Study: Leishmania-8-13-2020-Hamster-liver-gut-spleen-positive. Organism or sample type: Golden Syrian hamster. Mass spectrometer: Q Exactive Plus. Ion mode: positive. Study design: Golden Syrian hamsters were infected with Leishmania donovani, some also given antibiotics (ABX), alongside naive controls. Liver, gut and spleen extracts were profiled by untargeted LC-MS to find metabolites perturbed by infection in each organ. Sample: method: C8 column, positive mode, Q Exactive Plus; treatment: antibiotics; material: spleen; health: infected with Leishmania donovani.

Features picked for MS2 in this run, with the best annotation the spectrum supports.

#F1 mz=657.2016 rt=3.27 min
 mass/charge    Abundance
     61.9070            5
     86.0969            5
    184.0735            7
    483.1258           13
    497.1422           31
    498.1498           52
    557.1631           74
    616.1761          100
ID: Unassigned.

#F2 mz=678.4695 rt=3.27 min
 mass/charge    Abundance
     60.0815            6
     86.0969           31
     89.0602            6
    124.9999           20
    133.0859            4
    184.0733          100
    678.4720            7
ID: The ion is C35H69NO9P+. Class: Glycerophospholipids.
Fragment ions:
60.0815 C3H10N+
86.0969 C5H12N+
124.9999 C2H6O4P+
184.0733 C5H15NO4P+
678.4720 C35H69NO9P+ (precursor)

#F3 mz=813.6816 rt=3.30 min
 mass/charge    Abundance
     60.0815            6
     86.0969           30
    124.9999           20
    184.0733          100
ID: Level 3: SM 42:2;O2 | C47H93N2O6P | [M+H]+.
Fragment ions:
60.0815 C3H10N+
86.0969 C5H12N+
124.9999 C2H6O4P+
184.0733 C5H15NO4P+

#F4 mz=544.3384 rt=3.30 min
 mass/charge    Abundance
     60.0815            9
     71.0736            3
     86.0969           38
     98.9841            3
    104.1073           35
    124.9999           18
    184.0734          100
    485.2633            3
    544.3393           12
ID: [M+H]+ of LPC 20:4, C28H50NO7P (rule-based lipid annotation).
Fragment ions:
60.0815 C3H10N+
86.0969 C5H12N+
104.1073 C5H14NO+
124.9999 C2H6O4P+
184.0734 C5H15NO4P+
544.3393 C28H51NO7P+ (precursor)

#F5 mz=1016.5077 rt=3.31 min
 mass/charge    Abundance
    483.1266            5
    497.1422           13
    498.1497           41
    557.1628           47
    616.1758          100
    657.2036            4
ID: Unknown.

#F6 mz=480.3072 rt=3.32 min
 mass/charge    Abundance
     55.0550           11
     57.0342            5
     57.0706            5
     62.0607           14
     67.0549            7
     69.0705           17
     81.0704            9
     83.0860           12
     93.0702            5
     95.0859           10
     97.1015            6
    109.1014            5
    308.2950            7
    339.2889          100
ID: lysophosphatidylethanolamine; LPE 18:1; C23H46NO7P; [M+H]+. Double-bond position and branching are not determined.
Fragment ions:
55.0550 C4H7+
57.0342 C3H5O+
57.0706 C4H9+
62.0607 C2H8NO+
67.0549 C5H7+
69.0705 C5H9+
81.0704 C6H9+
83.0860 C6H11+
93.0702 C7H9+
95.0859 C7H11+
97.1015 C7H13+
109.1014 C8H13+
308.2950 C20H38NO+
339.2889 C21H39O3+

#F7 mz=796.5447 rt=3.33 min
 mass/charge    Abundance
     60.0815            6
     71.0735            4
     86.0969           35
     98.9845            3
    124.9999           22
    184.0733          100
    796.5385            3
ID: The ion is C42H80NNaO9P+. Class: Glycerophospholipids. Another ion of the same compound would help confirm this.
Fragment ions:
60.0815 C3H10N+
86.0969 C5H12N+

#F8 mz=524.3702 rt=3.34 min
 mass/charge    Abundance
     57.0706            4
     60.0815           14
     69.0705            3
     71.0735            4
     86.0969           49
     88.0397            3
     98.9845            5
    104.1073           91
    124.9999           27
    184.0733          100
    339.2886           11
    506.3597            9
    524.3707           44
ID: Lipid: LPC 18:0 (C26H54NO7P, [M+H]+). Branching and the place of the chain on the backbone are not determined.
Fragment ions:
60.0815 C3H10N+
86.0969 C5H12N+
98.9845 H4O4P+
104.1073 C5H14NO+
124.9999 C2H6O4P+
184.0733 C5H15NO4P+
339.2886 C21H39O3+
506.3597 C26H53NO6P+ loss of H2O
524.3707 C26H55NO7P+ (precursor)

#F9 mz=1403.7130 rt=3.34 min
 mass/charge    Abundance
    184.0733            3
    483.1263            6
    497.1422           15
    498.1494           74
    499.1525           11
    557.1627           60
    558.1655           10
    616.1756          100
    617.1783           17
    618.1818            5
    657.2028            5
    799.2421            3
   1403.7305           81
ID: No confident match or formula.

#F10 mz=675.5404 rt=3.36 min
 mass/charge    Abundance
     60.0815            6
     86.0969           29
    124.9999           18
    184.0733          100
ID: sphingomyelin; SM 32:1;O2; C37H75N2O6P; [M+H]+.
Fragment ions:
60.0815 C3H10N+
86.0969 C5H12N+
124.9999 C2H6O4P+
184.0733 C5H15NO4P+

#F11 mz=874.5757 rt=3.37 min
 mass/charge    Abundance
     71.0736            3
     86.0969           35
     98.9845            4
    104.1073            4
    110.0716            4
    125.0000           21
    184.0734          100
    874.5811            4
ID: Unassigned.

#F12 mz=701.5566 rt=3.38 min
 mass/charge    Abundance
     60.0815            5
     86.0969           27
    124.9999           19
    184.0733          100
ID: SM 34:2;O2, C39H77N2O6P, [M+H]+; sphingomyelin by its class-specific fragments.
Fragment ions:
60.0815 C3H10N+
86.0969 C5H12N+
124.9999 C2H6O4P+
184.0733 C5H15NO4P+
